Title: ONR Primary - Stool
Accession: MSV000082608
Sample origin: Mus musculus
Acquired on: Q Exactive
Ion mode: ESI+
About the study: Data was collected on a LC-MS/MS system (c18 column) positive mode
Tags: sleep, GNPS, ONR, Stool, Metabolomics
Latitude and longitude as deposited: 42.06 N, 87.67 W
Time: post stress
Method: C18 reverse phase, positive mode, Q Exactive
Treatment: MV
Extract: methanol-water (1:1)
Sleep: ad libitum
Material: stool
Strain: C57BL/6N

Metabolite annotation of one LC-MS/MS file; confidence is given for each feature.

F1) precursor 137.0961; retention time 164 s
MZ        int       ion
55.0184   2         C3H3O+ (loss of C6H10)
55.0548   1
57.0340   1         C3H5O+ (loss of C6H8)
67.0546   11        C5H7+ (loss of C4H6O)
69.0338   3         C4H5O+ (loss of C5H8)
79.0544   2         C6H7+ (loss of C3H6O)
81.0337   1
81.0700   4         C6H9+ (loss of C3H4O)
91.0542   23        C7H7+ (loss of C2H6O)
92.0575   1
93.0699   11        C7H9+ (loss of C2H4O)
95.0492   4         C6H7O+ (loss of C3H6)
95.0855   8         C7H11+ (loss of C2H2O)
96.0444   2
109.0647  3         C7H9O+ (loss of C2H4)
109.1012  6         C8H13+ (loss of CO)
114.9707  1
117.0701  1
119.0855  23        C9H11+ (loss of H2O)
120.0888  2
122.0361  1
137.0960  100       precursor
Assignment: Composition C9H13O+; not identified further.

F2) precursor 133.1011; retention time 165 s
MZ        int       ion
55.0547   5         C4H7+ (loss of C6H6)
67.0546   10        C5H7+ (loss of C5H6)
79.0544   9         C6H7+ (loss of C4H6)
86.0967   3
91.0542   96        C7H7+ (loss of C3H6)
92.0575   5
105.0699  87        C8H9+ (loss of C2H4)
106.0731  5
131.0855  5
133.1011  100       precursor
Assignment: Composition C10H13+; not identified further.

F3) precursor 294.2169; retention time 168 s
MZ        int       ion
70.0657   3
72.0811   58        C4H10N+
84.0809   10        C5H10N+
86.0965   2
107.0491  13        C7H7O+
109.1016  3
110.0714  2
136.0611  2
149.0605  2
180.0636  3
206.1176  100       C12H16NO2+ (loss of C4H12N2)
207.1218  3
223.1445  8         C12H19N2O2+ (loss of C4H9N)
276.1598  3
277.1406  8
277.1909  32        C16H25N2O2+ (loss of NH3)
294.2173  25        precursor
Assignment: Composition C16H28N3O2+; not identified further. Likely class: Phenols.

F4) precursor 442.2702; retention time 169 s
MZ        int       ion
72.0811   43        C4H10N+
107.0491  14        C7H7O+
112.1121  3
149.0598  6         C9H9O2+
205.1336  19        C12H17N2O+
206.1177  100       C12H16NO2+
207.1209  5
220.1331  8         C13H18NO2+
223.1441  3
276.2063  9         C16H26N3O+
277.1903  9         C16H25N2O2+
294.2170  5         C16H28N3O2+
425.2454  7         C25H33N2O4+ (loss of NH3)
442.2700  61        precursor
Assignment: Likely formula C25H35N3O4 ([M+H]+, ion C25H36N3O4+).
Ranked candidates for C25H35N3O4 [M+H]+: NCCCCN(CCCNC(=O)CCc1ccc(O)cc1)C(=O)CCc1ccc(O)cc1 (in silico): 0.17; O=C(CCc1ccc(O)cc1)NCCCCNCCCNC(=O)CCc1ccc(O)cc1 (in silico): 0.03; not listed: 0.80

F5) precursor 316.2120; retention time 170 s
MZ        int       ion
84.0809   31        C5H10N+
100.0755  5         C5H10NO+
101.0597  7         C5H9O2+
112.0757  34        C6H10NO+
126.0911  5         C7H12NO+
130.0863  100       C6H12NO2+
280.1907  4         C16H26NO3+ (loss of 2 H2O)
298.2017  4
316.2116  51        precursor
Assignment: Likely formula C16H29NO5 ([M+H]+, ion C16H30NO5+).

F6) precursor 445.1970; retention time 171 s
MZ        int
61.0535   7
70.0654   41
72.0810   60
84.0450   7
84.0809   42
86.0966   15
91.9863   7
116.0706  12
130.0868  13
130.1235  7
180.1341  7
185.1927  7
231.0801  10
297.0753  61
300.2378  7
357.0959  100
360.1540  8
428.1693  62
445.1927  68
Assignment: Unknown.

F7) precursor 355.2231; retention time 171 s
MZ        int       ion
82.0653   76        C5H8N+
84.0809   100       C5H10N+
85.0842   3
98.0601   13        C5H8NO+
130.0863  23        C6H12NO2+
208.1333  9         C12H18NO2+
210.1488  8         C12H20NO2+
226.1426  3
228.1596  4         C12H22NO3+
240.1589  3
274.1801  8         C17H24NO2+ (loss of CH7NO3)
291.2064  28        C17H27N2O2+ (loss of CH2O2 + H2O)
309.2169  36        C17H29N2O3+ (loss of CH2O2)
310.2221  3
337.2124  3
355.2227  65        precursor
Assignment: Tentative composition C18H31N2O5+. This ion alone may not settle the call.

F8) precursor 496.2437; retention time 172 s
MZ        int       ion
70.0655   5         C4H8N+
72.0812   4         C4H10N+
84.0811   5         C5H10N+
86.0969   3         C5H12N+
110.0718  6         C5H8N3+
119.0493  6         C8H7O+
147.0437  4         C9H7O2+
149.0602  17        C9H9O2+
156.0770  6         C6H10N3O2+
161.0598  21        C10H9O2+
175.0391  37        C10H7O3+
176.0440  3
191.0341  4         C10H7O4+
232.0983  4
283.0968  3         C17H15O4+
309.0758  6         C18H13O5+
351.0874  11        C20H15O6+
408.1435  48        C23H22NO6+ (loss of C4H12N2)
409.1491  4
423.3119  3
479.2161  4         C27H31N2O6+ (loss of NH3)
496.2428  100       precursor
Assignment: Likely formula C27H33N3O6 ([M+H]+, ion C27H34N3O6+).
Ranked candidates for C27H33N3O6 [M+H]+: COc1c2ccc(c1OC)Oc1cc(ccc1O)C=CC(=O)NCCCNCCCCNC(=O)C=C2: 0.09; COc1ccc2cc1Oc1cc(cc(OC)c1O)C=CC(=O)NCCCCNCCCNC(=O)C=C2: 0.06; COc1cc2ccc1Oc1cc(cc(OC)c1O)C=CC(=O)NCCCCNCCCNC(=O)C=C2 (in silico): 0.04; COc1cc2ccc1Oc1cc(cc(OC)c1O)C=CC(=O)NCCCNCCCCNC(=O)C=C2 (in silico): 0.03; not listed: 0.78

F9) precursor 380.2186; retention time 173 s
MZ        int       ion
67.0542   2
70.0654   4         C4H8N+
72.0812   4         C4H10N+
74.0602   5         C3H8NO+
84.0451   3
84.0810   17        C5H10N+
86.0966   17        C5H12N+
101.0709  13        C4H9N2O+
110.0709  4
120.0807  4
130.0862  5         C6H12NO2+
142.1228  4
152.0566  2
166.0861  3
185.2286  2
187.1442  100       C9H19N2O2+
188.1475  3
215.1389  12        C10H19N2O3+
234.1484  3
252.1587  9         C14H22NO3+
305.3093  2
363.1777  4
Assignment: Likely formula C19H29N3O5 ([M+H]+, ion C19H30N3O5+). Likely class: Polypeptides.
Ranked candidates for C19H29N3O5 [M+H]+: Thr-Ile-Phe, CCC(C)C(NC(=O)C(N)C(C)O)C(=O)NC(Cc1ccccc1)C(=O)O: 0.44; Thr-Leu-Phe, CC(C)CC(NC(=O)C(N)C(C)O)C(=O)NC(Cc1ccccc1)C(=O)O: 0.07; not listed: 0.49

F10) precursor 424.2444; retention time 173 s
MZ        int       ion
70.0655   4
72.0812   3
82.0653   3
86.0965   12        C5H12N+
100.0757  34        C5H10NO+
118.0862  100       C5H12NO2+
128.0706  11        C6H10NO2+
145.0970  4
213.1599  2
231.1704  49        C11H23N2O3+
241.1548  4         C12H21N2O3+
259.1651  12        C12H23N2O4+
279.1702  2
424.2464  4         precursor
Assignment: Likely formula C21H33N3O6 ([M+H]+, ion C21H34N3O6+). Likely class: Carboxylic acids and derivatives.

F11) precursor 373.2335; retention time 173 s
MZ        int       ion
70.0653   3
82.0653   8         C5H8N+
84.0809   100       C5H10N+
85.0844   3
86.0966   9         C5H12N+
129.1019  4
130.0864  32        C6H12NO2+
137.0595  2
140.0681  5
145.1010  3
147.1127  19        C6H15N2O2+
163.1120  5         C11H15O+
209.1166  4
226.1431  2
227.1281  4
247.8479  2
285.0774  4
291.2065  3
309.2170  24        C17H29N2O3+ (loss of CH2O2 + H2O)
327.2272  12        C17H31N2O4+ (loss of CH2O2)
355.2230  26        C18H31N2O5+ (loss of H2O)
373.2347  23        precursor
Assignment: Likely formula C18H32N2O6 ([M+H]+, ion C18H33N2O6+).

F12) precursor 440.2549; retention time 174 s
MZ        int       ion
70.0654   9
72.0810   34        C4H10N+
84.0808   8
86.0968   6
107.0493  9
110.0712  4
116.0703  3
119.0491  2         C8H7O+
147.0442  76        C9H7O2+
148.0475  3
156.0767  4
205.1337  7         C12H17N2O+
206.1177  100       C12H16NO2+
207.1205  4
213.1235  2
218.1182  4
223.1444  11        C12H19N2O2+
276.2085  2
277.1905  20        C16H25N2O2+
294.2171  56        C16H28N3O2+
423.2266  3         C25H31N2O4+ (loss of NH3)
440.2565  53        precursor
Assignment: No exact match. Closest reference: Dicoumaroyl Spermidine, O=C(C=Cc1ccc(O)cc1)NCCCCNCCCNC(=O)C=Cc1ccc(O)cc1 ([M+H]+ 438.2387), shifted by +2.0157 (+H2). 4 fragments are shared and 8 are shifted. That gives C25H33N3O4 ([M+H]+). The scaffold is a hypothesis.

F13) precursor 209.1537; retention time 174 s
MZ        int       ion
67.0546   26        C5H7+
69.0702   23        C5H9+
79.0544   32        C6H7+
81.0700   35        C6H9+
93.0699   65        C7H9+
95.0856   49        C7H11+
97.0648   17        C6H9O+
107.0855  100       C8H11+
109.1012  17        C8H13+
111.0443  26        C6H7O2+ (loss of C7H14)
121.1010  55        C9H13+ (loss of C4H8O2)
125.0596  23        C7H9O2+ (loss of C6H12)
131.0856  18        C10H11+ (loss of C3H10O2)
135.1169  32        C10H15+ (loss of C3H6O2)
139.0757  17        C8H11O2+ (loss of C5H10)
145.1015  28        C11H13+ (loss of C2H8O2)
149.0963  27        C10H13O+ (loss of C3H8O)
163.1116  26        C11H15O+ (loss of C2H6O)
163.1481  94        C12H19+ (loss of CH2O2)
191.1056  25
191.1430  17        C13H19O+ (loss of H2O)
209.1538  20        precursor
Assignment: Composition C13H21O2+; not identified further.

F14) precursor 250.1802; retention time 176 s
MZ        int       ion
55.0547   8         C4H7+
59.0495   2
81.0701   2         C6H9+
83.0489   2
84.0808   2         C5H10N+
93.0700   2
95.0853   2
101.0595  10        C5H9O2+
107.0489  2         C7H7O+
109.0648  5         C7H9O+
119.0855  2         C9H11+
135.0802  2         C9H11O+
147.1164  2
150.1279  44        C10H16N+
175.1117  2
179.1059  3         C11H15O2+ (loss of C4H9N)
203.1443  2
215.1434  2
231.1374  2
233.1158  2
233.1530  2
250.1798  100       precursor
Assignment: Composition C15H24NO2+; not identified further.

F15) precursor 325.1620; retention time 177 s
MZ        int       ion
84.0807   3
244.0423  4
263.1615  100       C14H24NaO3+ (loss of CH2O3)
264.1648  5
307.1508  26        C15H24NaO5+ (loss of H2O)
325.1615  28        precursor
Assignment: Likely formula C15H26O6 ([M+Na]+, ion C15H26NaO6+).

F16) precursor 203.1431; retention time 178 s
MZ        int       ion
105.0698  2
119.0855  53        C9H11+ (loss of C5H8O)
120.0888  3
133.0647  4         C9H9O+ (loss of C5H10)
133.1010  2
144.0933  2
145.1012  3
157.1012  4
159.1168  100       C12H15+ (loss of C2H4O)
160.1202  7
175.1480  2
185.1325  6         C14H17+ (loss of H2O)
203.1430  34        precursor
Assignment: Composition C14H19O+; not identified further.

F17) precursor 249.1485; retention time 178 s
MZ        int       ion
81.0701   15        C6H9+
95.0852   14        C7H11+
105.0699  29        C8H9+
107.0855  27        C8H11+
119.0857  22        C9H11+
121.1007  10        C9H13+
131.0857  13        C10H11+
143.0854  13        C11H11+
145.1011  31        C11H13+
159.1162  10        C12H15+ (loss of C3H6O3)
161.1326  26        C12H17+ (loss of C3H4O3)
163.1118  23        C11H15O+ (loss of C4H6O2)
165.0911  12        C10H13O2+ (loss of C5H8O)
175.1488  13        C13H19+ (loss of C2H2O3)
185.1322  25        C14H17+ (loss of CH2O2 + H2O)
189.1274  94        C13H17O+ (loss of C2H4O2)
191.1061  10        C12H15O2+ (loss of C3H6O)
203.1429  66        C14H19O+ (loss of CH2O2)
205.1590  11        C14H21O+ (loss of CO2)
221.1539  21        C14H21O2+ (loss of CO)
231.1379  100       C15H19O2+ (loss of H2O)
249.1478  95        precursor
Assignment: Composition C15H21O3+; not identified further.

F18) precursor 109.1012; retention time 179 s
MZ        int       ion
55.0548   7         C4H7+ (loss of C4H6)
65.0389   2
67.0546   100       C5H7+ (loss of C3H6)
68.0580   3
69.0703   4
79.0545   6         C6H7+ (loss of C2H6)
81.0701   29        C6H9+ (loss of C2H4)
87.0042   4
107.0856  4
109.1013  89        precursor
Assignment: Composition C8H13+; not identified further.

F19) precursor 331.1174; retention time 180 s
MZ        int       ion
84.0808   3
121.0650  3
123.0441  17        C7H7O2+
149.0599  100       C9H9O2+
150.0634  5
161.0597  6         C10H9O2+
165.0548  10        C9H9O3+
225.0914  2
280.0729  3
295.0962  13        C18H15O4+ (loss of 2 H2O)
313.1070  14        C18H17O5+ (loss of H2O)
331.1184  3         precursor
Assignment: Likely formula C18H18O6 ([M+H]+, ion C18H19O6+). Likely class: Furanoid lignans.
Ranked candidates for C18H18O6 [M+H]+: 3,4-bis[(3,4-dihydroxyphenyl)methyl]oxolan-2-one, O=C1OCC(Cc2ccc(O)c(O)c2)C1Cc1ccc(O)c(O)c1: 0.13; O=C1OCC(Cc2cc(O)cc(O)c2)C1Cc1cc(O)cc(O)c1 (in silico): 0.06; not listed: 0.81

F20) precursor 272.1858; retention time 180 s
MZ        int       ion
62.0605   42        C2H8NO+
67.0546   4
69.0703   4
70.0655   6         C4H8N+
81.0700   6         C6H9+
84.0808   10        C5H10N+
91.0542   5         C7H7+
95.0855   5         C7H11+
97.0650   5         C6H9O+
105.0698  4         C8H9+
119.0853  5         C9H11+
131.0853  6         C10H11+
133.1014  4         C10H13+
145.1009  4         C11H13+
147.1170  20        C11H15+
157.1005  6         C12H13+
175.1122  6         C12H15O+ (loss of C2H11NO3)
226.1810  5         C13H24NO2+ (loss of CH2O2)
236.1653  35        C14H22NO2+ (loss of 2 H2O)
253.1548  6
254.1754  100       C14H24NO3+ (loss of H2O)
255.1784  5
Assignment: Likely formula C14H25NO4 ([M+H]+, ion C14H26NO4+).

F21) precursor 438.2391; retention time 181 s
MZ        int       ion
72.0811   27        C4H10N+
84.0810   5
119.0490  6         C8H7O+
147.0442  100       C9H7O2+
148.0477  3
155.1180  2
203.1181  10        C12H15N2O+
204.1021  99        C12H14NO2+
205.1054  6
218.1183  6
221.1287  10        C12H17N2O2+
274.1911  7         C16H24N3O+
275.1752  20        C16H23N2O2+
292.2018  52        C16H26N3O2+
293.2041  4
308.2224  2
392.2788  4
421.2127  3         C25H29N2O4+ (loss of NH3)
438.2392  33        precursor
Assignment: Level 3: C25H31N3O4 | [M+H]+ | Dicoumaroyl Spermidine or isomer | O=C(C=Cc1ccc(O)cc1)NCCCCNCCCNC(=O)C=Cc1ccc(O)cc1. (Benzene and substituted derivatives)

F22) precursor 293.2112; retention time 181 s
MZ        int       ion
55.0548   26        C4H7+
67.0546   22        C5H7+
72.0811   50
81.0701   29        C6H9+
83.0858   23        C6H11+
93.0700   20        C7H9+
95.0491   100       C6H7O+
95.0856   37        C7H11+
107.0855  22        C8H11+
145.1013  23        C11H13+
147.0441  48        C9H7O2+
149.0960  31        C10H13O+
151.1119  98        C10H15O+
163.1117  34        C11H15O+
167.0894  19
177.1276  22        C12H17O+
204.1021  94
205.1051  23
223.1335  47        C13H19O3+ (loss of C5H10)
275.1750  20
275.2007  36        C18H27O2+ (loss of H2O)
293.2108  94        precursor
Assignment: Composition C18H29O3+; not identified further.

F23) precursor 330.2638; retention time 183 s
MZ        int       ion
67.0545   2         C5H7+
69.0702   2         C5H9+
81.0701   2         C6H9+
84.0808   5         C5H10N+
86.0963   6         C5H12N+
93.0698   2         C7H9+
95.0852   2         C7H11+
97.1008   1         C7H13+
99.0809   2         C6H11O+
123.0435  2         C7H7O2+
130.1224  5         C7H16NO+
147.1173  2         C11H15+
149.0600  17        C9H9O2+
184.0426  1
200.1635  2
215.1388  1
268.2266  2         C16H30NO2+ (loss of C2H6O2)
285.1854  1
294.2420  27        C18H32NO2+ (loss of 2 H2O)
295.0971  2
312.2523  27        C18H34NO3+ (loss of H2O)
330.2633  100       precursor
Assignment: Likely formula C18H35NO4 ([M+H]+, ion C18H36NO4+).
Ranked candidates for C18H35NO4 [M+H]+: CC1NC(CCCCCCCCCC(O)CC(=O)O)CCC1O: 0.06; CC(O)C1CCC(CCCCCCCCCC(O)CC(=O)O)N1: 0.04; not listed: 0.90

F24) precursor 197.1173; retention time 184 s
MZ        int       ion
55.0547   11        C4H7+
67.0546   30        C5H7+
71.0131   100       C3H3O2+
79.0545   16        C6H7+
81.0702   23        C6H9+
83.0496   5         C5H7O+
83.0857   5         C6H11+
84.0810   11
91.0544   48        C7H7+
93.0700   11        C7H9+
97.1013   14        C7H13+
107.0855  29        C8H11+ (loss of C3H6O3)
109.1013  28        C8H13+ (loss of C3H4O3)
113.9640  6
125.0965  13        C8H13O+ (loss of C3H4O2)
127.1118  27        C8H15O+ (loss of C3H2O2)
133.1015  21        C10H13+ (loss of CH2O2 + H2O)
135.0806  11        C9H11O+ (loss of C2H6O2)
151.1117  10        C10H15O+ (loss of CH2O2)
153.0910  56        C9H13O2+ (loss of C2H4O)
171.1024  6         C9H15O3+ (loss of C2H2)
197.1173  12        precursor
Assignment: Level 4: C11H17O3+.

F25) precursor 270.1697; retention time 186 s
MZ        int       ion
84.0810   17        C5H10N+
86.0967   3
93.0699   3
110.0603  7         C6H8NO+
110.0717  5
110.0965  4
112.1123  9         C7H14N+
126.0548  3
135.1169  3
136.0759  3
138.0916  7         C8H12NO+
145.1012  3
156.1021  4         C8H14NO2+
173.1288  3
206.1543  4
208.1333  3
224.1649  4         C13H22NO2+ (loss of CH2O2)
234.1490  6         C14H20NO2+ (loss of 2 H2O)
252.1595  100       C14H22NO3+ (loss of H2O)
253.1422  3
253.1658  5
270.1700  88        precursor
Assignment: Composition C14H24NO4+; not identified further.
